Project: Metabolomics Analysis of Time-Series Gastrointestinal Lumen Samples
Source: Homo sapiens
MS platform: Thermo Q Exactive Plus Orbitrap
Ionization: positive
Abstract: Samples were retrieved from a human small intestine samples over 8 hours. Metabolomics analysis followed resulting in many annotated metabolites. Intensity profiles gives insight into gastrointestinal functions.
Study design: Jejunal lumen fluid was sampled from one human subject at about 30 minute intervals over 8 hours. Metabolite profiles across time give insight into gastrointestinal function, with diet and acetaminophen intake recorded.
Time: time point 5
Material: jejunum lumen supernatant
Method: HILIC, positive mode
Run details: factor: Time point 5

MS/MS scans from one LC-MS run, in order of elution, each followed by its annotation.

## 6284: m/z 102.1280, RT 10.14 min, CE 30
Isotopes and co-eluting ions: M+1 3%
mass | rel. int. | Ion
51.975 | 0.01 | 
58.065 | 0.06 | C3H8N+
60.081 | 0.12 | C3H10N+
72.081 | 0.02 | C4H10N+
74.060 | 0.01 | 
74.097 | 0.18 | C4H12N+
102.128 | 1.00 | precursor
Result: Composition C6H16N+; not identified further. Likely class: Organonitrogen compounds. Confidence 1.00.

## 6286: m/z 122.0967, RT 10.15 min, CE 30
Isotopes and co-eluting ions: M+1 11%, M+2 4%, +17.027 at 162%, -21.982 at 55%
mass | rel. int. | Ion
79.054 | 0.01 | C6H7+
79.111 | 0.01 | 
94.065 | 0.01 | C6H8N+
106.065 | 0.01 | C7H8N+
107.073 | 0.01 | C7H9N+•
122.097 | 1.00 | precursor
Result: Ion C8H12N+, likely [M+H]+ of C8H11N; structure open. Confidence 0.98.
Possible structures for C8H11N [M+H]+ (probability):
- 5-Ethyl-2-methylpyridine, CCc1ccc(C)nc1, p=33%
- 2,4,6-Trimethylpyridine, Cc1cc(C)nc(C)c1, p=4%
- 3-ethyl-5-methylpyridine, CCc1cncc(C)c1, p=4%
- something else, p=59%

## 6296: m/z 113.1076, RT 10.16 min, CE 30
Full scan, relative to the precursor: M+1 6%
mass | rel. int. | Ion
53.039 | 0.01 | 
56.050 | 0.05 | C3H6N+
58.065 | 0.12 | C3H8N+
68.049 | 0.01 | 
70.065 | 1.00 | C4H8N+
72.081 | 0.04 | 
79.054 | 0.04 | 
81.057 | 0.02 | 
96.081 | 0.75 | C6H10N+
107.001 | 0.01 | 
113.108 | 0.50 | precursor
Result: Composition C6H13N2+; not identified further. Confidence 1.00.

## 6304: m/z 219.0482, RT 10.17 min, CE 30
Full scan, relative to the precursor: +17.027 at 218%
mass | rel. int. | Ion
53.039 | 0.18 | C4H5+
77.039 | 0.03 | 
81.033 | 0.02 | 
89.060 | 0.01 | 
95.049 | 0.53 | C6H7O+
102.073 | 0.01 | 
105.045 | 0.22 | 
141.001 | 0.89 | C6H5O2S+
219.048 | 1.00 | precursor
Result: Composition C12H11O2S+; not identified further. Confidence 1.00.

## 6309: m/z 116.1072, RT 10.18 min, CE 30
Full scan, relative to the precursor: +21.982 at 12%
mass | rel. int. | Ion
69.982 | 0.03 | 
72.081 | 1.00 | C4H10N+
73.084 | 0.03 | 
74.096 | 0.13 | C4H12N+
98.097 | 0.19 | C6H12N+
116.107 | 0.13 | precursor
Result: Composition C6H14NO+; not identified further. Confidence 1.00.
